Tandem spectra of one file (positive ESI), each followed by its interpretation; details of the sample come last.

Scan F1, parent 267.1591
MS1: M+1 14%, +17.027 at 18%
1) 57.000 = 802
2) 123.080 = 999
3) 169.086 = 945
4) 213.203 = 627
Peaks explained: 169.086 C9H13O3+, 123.080 C8H11O+. The ion is C15H23O4+. (p = 0.97). RT 3 s. CE 30.

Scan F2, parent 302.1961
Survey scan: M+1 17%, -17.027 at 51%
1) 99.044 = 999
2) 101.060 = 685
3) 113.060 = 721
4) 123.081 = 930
Fragments: 123.081 C8H11O+, 113.060 C6H9O2+, 101.060 C5H9O2+, 99.044 C5H7O2+. The ion is C15H28NO5+. (p = 0.97). RT 9 s. CE 30.

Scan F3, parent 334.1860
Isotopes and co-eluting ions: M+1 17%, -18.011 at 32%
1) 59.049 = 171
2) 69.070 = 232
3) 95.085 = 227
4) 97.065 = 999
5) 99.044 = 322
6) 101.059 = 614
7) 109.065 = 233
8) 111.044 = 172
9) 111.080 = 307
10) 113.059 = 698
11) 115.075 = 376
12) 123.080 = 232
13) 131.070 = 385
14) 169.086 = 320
The ion is C15H28NO7+. (p = 0.98). RT 27 s. CE 30.

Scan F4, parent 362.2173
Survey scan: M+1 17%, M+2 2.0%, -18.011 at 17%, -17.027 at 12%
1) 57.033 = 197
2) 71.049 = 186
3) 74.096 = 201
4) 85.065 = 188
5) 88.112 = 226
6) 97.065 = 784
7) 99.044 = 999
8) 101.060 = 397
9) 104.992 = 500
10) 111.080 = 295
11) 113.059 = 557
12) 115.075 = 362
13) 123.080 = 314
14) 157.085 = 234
Peaks explained: 123.080 C8H11O+, 115.075 C6H11O2+, 113.059 C6H9O2+, 101.060 C5H9O2+, 99.044 C5H7O2+, 97.065 C6H9O+. Tentative composition C17H32NO7+. (p = 0.59). RT 30 s. CE 30.

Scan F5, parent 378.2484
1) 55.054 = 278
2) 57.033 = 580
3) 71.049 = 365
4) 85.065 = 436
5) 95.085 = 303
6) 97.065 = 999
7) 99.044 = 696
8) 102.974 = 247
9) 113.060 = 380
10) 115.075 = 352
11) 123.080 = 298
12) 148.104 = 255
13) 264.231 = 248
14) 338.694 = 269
Fragments: 99.044 C5H7O2+, 97.065 C6H9O+. The ion is C18H36NO7+. (p = 0.98). RT 34 s. CE 30.

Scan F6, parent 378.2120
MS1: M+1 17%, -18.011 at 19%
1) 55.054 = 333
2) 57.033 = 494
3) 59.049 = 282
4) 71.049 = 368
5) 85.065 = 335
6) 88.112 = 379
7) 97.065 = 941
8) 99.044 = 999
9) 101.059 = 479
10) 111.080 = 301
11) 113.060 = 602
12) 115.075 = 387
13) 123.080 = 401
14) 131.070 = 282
Assigned ions: 123.080 C8H11O+, 113.060 C6H9O2+, 101.059 C5H9O2+, 99.044 C5H7O2+, 97.065 C6H9O+, 57.033 C3H5O+. Tentative composition C17H32NO8+. (p = 0.56). RT 37 s. CE 30.

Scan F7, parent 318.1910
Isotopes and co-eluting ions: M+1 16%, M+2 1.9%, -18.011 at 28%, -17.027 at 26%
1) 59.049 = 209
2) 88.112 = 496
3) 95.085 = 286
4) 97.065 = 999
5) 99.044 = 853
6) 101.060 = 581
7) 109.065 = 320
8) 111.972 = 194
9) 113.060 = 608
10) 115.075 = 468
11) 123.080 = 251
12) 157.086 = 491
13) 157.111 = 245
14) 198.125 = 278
Fragments: 157.086 C8H13O3+, 115.075 C6H11O2+, 113.060 C6H9O2+, 101.060 C5H9O2+, 99.044 C5H7O2+, 97.065 C6H9O+. The ion is C15H28NO6+. (p = 0.98). RT 38 s. CE 30.

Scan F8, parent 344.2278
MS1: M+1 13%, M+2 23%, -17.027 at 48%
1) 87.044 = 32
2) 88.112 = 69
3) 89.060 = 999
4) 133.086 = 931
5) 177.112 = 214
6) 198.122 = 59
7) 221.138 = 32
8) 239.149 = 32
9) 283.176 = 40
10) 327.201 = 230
Assigned ions: 327.201 C14H31O8+, 133.086 C6H13O3+, 89.060 C4H9O2+. heptaethylene glycol, OCCOCCOCCOCCOCCOCCOCCO; C14H30O8, [M+NH4]+. No standard was run. Likely class: Organooxygen compounds. (p = 0.95). RT 39 s. CE 30.
Candidates for C14H30O8 [M+NH4]+, with the chance of each: heptaethylene glycol, OCCOCCOCCOCCOCCOCCOCCO 95%; none of these 5%

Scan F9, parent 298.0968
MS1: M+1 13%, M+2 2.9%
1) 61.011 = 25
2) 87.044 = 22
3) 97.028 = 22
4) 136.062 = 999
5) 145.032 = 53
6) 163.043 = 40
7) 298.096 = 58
Characteristic ions: 136.062 protonated adenine. Putatively 5'-methylthioadenosine (C11H15N5O3S, [M+H]+): CSCC1OC(n2cnc3c(N)ncnc32)C(O)C1O. (Nucleosides, nucleotides, and analogues / 5-deoxyribonucleosides). RT 39 s. CE 30.

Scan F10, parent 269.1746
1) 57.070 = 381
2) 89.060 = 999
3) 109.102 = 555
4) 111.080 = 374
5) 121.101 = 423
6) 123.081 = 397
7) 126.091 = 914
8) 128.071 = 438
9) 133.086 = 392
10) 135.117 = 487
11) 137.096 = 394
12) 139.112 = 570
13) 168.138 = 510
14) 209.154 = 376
Fragments: 139.112 C9H15O+, 135.117 C10H15+, 109.102 C8H13+. The ion is C15H25O4+. (p = 0.91). RT 51 s. CE 30.

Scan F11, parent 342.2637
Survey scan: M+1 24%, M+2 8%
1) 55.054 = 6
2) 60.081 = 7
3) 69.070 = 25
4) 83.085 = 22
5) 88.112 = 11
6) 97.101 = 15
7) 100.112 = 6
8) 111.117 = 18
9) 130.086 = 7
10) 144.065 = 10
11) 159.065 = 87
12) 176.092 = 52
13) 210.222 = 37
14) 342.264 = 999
Fragments: 210.222 C14H28N+, 176.092 C7H14NO4+, 159.065 C7H11O4+. The ion is C19H36NO4+. (p = 0.97). RT 53 s. CE 30.

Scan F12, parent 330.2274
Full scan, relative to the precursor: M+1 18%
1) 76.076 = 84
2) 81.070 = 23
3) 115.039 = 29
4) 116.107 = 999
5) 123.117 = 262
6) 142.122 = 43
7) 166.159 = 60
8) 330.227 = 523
Fragment formulas: 123.117 C9H15+, 116.107 C6H14NO+. Likely formula C17H31NO5 ([M+H]+, ion C17H32NO5+). Likely class: Fatty Acyls. (p = 0.97). RT 55 s. CE 30.
Candidates for C17H31NO5 [M+H]+, with the chance of each: COCCN1C(C)(C)CC(OC(=O)CCCC(=O)O)CC1(C)C (in silico) 9%; COCCN1C(C)(C)CC(OC(=O)CCC(=O)OC)CC1(C)C (in silico) 6%; none of these 85%

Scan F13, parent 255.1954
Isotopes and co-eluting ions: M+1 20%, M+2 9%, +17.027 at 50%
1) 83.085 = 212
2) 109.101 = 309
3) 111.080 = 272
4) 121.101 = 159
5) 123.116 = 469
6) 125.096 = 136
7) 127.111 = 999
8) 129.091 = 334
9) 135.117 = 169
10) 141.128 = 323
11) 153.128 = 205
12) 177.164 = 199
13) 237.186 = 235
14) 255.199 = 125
Assigned ions: 141.128 C9H17O+, 129.091 C7H13O2+, 127.111 C8H15O+, 123.116 C9H15+. The ion is C15H27O3+. (p = 1.00). RT 59 s. CE 30.

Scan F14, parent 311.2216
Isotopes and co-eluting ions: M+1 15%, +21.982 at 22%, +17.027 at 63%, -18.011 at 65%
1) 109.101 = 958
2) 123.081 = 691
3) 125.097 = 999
Fragments: 125.097 C8H13O+, 123.081 C8H11O+, 109.101 C8H13+. The ion is C18H31O4+. (p = 0.91). RT 59 s. CE 30.

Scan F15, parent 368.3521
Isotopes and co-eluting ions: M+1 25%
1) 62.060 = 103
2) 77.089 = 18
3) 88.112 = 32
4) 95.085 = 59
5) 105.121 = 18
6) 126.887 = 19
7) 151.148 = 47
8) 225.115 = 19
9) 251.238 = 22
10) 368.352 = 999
Fragments: 151.148 C11H19+, 95.085 C7H11+, 88.112 C5H14N+, 62.060 C2H8NO+. N-acylethanolamine; NAE 21:1; C23H45NO2; [M+H]+. RT 60 s. CE 30.

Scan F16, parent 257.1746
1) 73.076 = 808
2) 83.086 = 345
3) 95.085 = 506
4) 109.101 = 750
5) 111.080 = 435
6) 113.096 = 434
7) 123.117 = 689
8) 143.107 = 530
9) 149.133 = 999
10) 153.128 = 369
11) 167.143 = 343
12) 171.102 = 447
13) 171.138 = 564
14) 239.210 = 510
Assigned ions: 171.138 C10H19O2+, 149.133 C11H17+, 143.107 C8H15O2+, 123.117 C9H15+, 109.101 C8H13+, 95.085 C7H11+. The ion is C14H25O4+. (p = 0.95). RT 60 s. CE 30.

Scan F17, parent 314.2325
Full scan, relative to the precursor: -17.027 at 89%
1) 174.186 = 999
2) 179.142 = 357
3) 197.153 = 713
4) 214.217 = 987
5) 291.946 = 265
Assigned ions: 214.217 C13H28NO+, 197.153 C12H21O2+, 174.186 C10H24NO+. The ion is C17H32NO4+. (p = 0.96). RT 72 s. CE 30.

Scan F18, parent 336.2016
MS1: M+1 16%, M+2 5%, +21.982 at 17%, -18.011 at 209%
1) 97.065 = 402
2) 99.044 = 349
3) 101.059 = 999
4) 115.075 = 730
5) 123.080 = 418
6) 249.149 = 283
Assigned ions: 115.075 C6H11O2+, 101.059 C5H9O2+. The ion is C15H30NO7+. (p = 0.94). RT 82 s. CE 30.

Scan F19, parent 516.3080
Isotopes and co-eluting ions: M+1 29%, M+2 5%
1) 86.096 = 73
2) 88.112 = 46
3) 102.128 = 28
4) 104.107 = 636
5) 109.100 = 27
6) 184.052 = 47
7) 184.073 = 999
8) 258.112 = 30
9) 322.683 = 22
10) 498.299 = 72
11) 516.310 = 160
Fragments: 498.299 C26H45NO6P+, 184.073 C5H15NO4P+, 104.107 C5H14NO+, 88.112 C5H14N+, 86.096 C5H12N+. Fragments are those of a lysophosphatidylcholine. Mass fits LPC 18:4, C26H46NO7P, as [M+H]+. Double-bond position and branching are not determined. RT 93 s. CE 30.

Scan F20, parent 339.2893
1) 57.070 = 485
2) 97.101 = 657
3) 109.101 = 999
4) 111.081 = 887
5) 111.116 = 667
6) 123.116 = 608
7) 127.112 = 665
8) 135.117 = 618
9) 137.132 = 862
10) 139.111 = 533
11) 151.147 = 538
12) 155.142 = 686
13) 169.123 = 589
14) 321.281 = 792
Fragment formulas: 155.142 C10H19O+, 137.132 C10H17+, 127.112 C8H15O+, 111.116 C8H15+, 111.081 C7H11O+, 109.101 C8H13+. The ion is C21H39O3+. Likely class: Prenol lipids. Possibly formed in the source. (p = 1.00). RT 106 s. CE 30.

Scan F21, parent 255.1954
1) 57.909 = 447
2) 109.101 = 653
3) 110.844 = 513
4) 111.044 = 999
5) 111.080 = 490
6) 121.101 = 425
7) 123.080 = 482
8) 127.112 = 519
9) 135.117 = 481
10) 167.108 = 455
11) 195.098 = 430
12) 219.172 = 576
Fragments: 135.117 C10H15+, 127.112 C8H15O+, 123.080 C8H11O+, 111.080 C7H11O+, 111.044 C6H7O2+, 109.101 C8H13+. The ion is C15H27O3+. (p = 0.94). RT 107 s. CE 30.
Candidates, with the chance of each: 1,2-dihydroxy-alpha-bisabolol, CC(C)=CCCC(C)(O)C1CC=C(C)C(O)C1O as [M+H]+ 11%; 6,10-Epoxy-2-farnesene-1,7,11-triol, CC(=CCO)CCC1OC(C(C)(C)O)CCC1(C)O as [M+H-H2O]+ 4%; C=CC1(C)CCC(C(C)(O)CC(O)C=C(C)C)O1 as [M+H]+ 3%; none of these 82%

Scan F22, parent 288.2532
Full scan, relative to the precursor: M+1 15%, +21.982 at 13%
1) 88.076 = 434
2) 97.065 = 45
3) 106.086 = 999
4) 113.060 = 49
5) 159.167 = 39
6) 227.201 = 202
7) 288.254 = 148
Main product ions: 113.060 C6H9O2+, 106.086 C4H12NO2+, 88.076 C4H10NO+. Lauryl diethanolamide, CCCCCCCCCCCC(=O)N(CCO)CCO or a close isomer (C16H33NO3, [M+H]+). Likely class: Fatty Acyls. (p = 0.99). RT 108 s. CE 30.
Candidates for C16H33NO3 [M+H]+, with the chance of each: Lauryl diethanolamide, CCCCCCCCCCCC(=O)N(CCO)CCO 16%; none of these 84%

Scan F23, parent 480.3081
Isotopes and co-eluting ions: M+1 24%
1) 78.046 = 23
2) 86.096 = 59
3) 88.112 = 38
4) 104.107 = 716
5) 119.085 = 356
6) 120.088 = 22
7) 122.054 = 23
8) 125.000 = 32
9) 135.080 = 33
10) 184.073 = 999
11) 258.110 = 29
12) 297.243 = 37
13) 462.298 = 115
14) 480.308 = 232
Fragments: 462.298 C23H45NO6P+, 184.073 C5H15NO4P+, 119.085 C9H11+, 104.107 C5H14NO+. lysophosphatidylcholine; LPC 15:1; C23H46NO7P; [M+H]+. RT 108 s. CE 30.

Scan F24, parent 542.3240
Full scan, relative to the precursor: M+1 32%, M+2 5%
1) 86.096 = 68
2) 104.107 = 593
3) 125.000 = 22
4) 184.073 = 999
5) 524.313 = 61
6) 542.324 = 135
Fragment formulas: 184.073 C5H15NO4P+, 104.107 C5H14NO+, 86.096 C5H12N+. [M+H]+ of LPC 20:5, C28H48NO7P (rule-based lipid annotation). RT 109 s. CE 30.

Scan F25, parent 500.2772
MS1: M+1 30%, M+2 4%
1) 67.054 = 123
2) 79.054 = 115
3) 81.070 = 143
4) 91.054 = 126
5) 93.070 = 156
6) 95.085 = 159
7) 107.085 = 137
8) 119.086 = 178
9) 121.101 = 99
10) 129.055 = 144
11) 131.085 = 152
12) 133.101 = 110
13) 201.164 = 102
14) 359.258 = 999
Assigned ions: 359.258 C23H35O3+, 119.086 C9H11+. Fragments are those of a lysophosphatidylethanolamine. Mass fits LPE 20:5, C25H42NO7P, as [M+H]+. The chain is known only by its carbons and double bonds. RT 109 s. CE 30.

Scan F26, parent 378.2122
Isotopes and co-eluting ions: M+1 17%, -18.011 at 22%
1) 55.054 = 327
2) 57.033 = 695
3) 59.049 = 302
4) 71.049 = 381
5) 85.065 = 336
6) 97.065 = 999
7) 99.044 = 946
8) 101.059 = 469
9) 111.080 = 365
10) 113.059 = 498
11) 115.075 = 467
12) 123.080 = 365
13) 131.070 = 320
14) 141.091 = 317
Fragment formulas: 113.059 C6H9O2+, 99.044 C5H7O2+, 97.065 C6H9O+, 57.033 C3H5O+. The ion is C17H32NO8+. (p = 0.91). RT 111 s. CE 30.

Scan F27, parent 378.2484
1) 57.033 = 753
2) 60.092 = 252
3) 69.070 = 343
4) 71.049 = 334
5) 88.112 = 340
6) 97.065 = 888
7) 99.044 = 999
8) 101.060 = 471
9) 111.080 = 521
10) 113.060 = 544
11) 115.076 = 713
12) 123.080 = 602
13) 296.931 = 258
Peaks explained: 115.076 C6H11O2+, 99.044 C5H7O2+, 97.065 C6H9O+, 57.033 C3H5O+. The ion is C18H36NO7+. (p = 0.98). RT 115 s. CE 30.

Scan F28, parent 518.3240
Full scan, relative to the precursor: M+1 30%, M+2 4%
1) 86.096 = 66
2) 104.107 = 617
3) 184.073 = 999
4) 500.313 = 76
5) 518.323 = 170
Main product ions: 500.313 C26H47NO6P+, 184.073 C5H15NO4P+, 104.107 C5H14NO+, 86.096 C5H12N+. LPC 18:3, C26H48NO7P, [M+H]+; lysophosphatidylcholine by its class-specific fragments. RT 117 s. CE 30.

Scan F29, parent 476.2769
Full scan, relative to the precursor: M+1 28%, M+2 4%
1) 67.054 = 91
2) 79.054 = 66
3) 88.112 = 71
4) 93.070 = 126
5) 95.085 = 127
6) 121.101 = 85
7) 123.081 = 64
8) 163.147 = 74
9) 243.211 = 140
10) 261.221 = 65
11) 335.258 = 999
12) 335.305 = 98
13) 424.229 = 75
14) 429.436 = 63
Fragments: 335.258 C21H35O3+, 95.085 C7H11+. lysophosphatidylethanolamine; LPE 18:3; C23H42NO7P; [M+H]+. RT 120 s. CE 30.

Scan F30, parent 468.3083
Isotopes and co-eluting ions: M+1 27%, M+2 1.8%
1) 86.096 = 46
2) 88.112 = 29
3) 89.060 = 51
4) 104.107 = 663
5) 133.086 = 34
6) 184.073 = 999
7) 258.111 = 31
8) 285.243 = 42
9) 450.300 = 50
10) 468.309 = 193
Level 3: LPC 14:0 | C22H46NO7P | [M+H]+. The spectrum gives chain length, not branching or attachment site. RT 123 s. CE 30.

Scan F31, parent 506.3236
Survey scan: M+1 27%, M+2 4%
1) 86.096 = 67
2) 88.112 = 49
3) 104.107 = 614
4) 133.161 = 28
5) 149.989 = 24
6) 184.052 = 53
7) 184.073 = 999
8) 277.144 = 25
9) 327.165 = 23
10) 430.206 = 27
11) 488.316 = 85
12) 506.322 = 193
Assigned ions: 184.073 C5H15NO4P+, 104.107 C5H14NO+, 86.096 C5H12N+. Fragments are those of a lysophosphatidylcholine. Mass fits LPC 17:2, C25H48NO7P, as [M+H]+. RT 125 s. CE 30.

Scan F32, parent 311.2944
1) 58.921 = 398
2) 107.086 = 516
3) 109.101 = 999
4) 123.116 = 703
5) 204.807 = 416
Main product ions: 123.116 C9H15+, 109.101 C8H13+, 107.086 C8H11+. The ion is C20H39O2+. (p = 0.97). RT 126 s. CE 30.

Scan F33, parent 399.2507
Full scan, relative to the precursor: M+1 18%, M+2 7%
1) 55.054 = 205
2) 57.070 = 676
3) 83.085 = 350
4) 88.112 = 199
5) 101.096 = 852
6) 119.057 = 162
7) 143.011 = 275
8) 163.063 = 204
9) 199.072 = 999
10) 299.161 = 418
Tri(butoxyethyl)phosphate, CCCCOCCOP(=O)(OCCOCCCC)OCCOCCCC; C18H39O7P, [M+H]+. No standard was run. Likely class: Organic phosphoric acids and derivatives. (p = 0.95). RT 129 s. CE 30.
Candidates for C18H39O7P [M+H]+, with the chance of each: Tri(butoxyethyl)phosphate, CCCCOCCOP(=O)(OCCOCCCC)OCCOCCCC 95%; none of these 5%

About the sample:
Organism: Caenorhabditis elegans
Instrument: Thermo Orbitrap ID-X Tribrid
Genotype: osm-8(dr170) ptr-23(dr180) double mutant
Medium: NGM plates with OP50, 51 mM NaCl
Method: positive mode lipidomics, C18
Material: whole worms (day 1 adults)
Time: day 1 adult
Run details: sample source: C.Elegans tissue
Data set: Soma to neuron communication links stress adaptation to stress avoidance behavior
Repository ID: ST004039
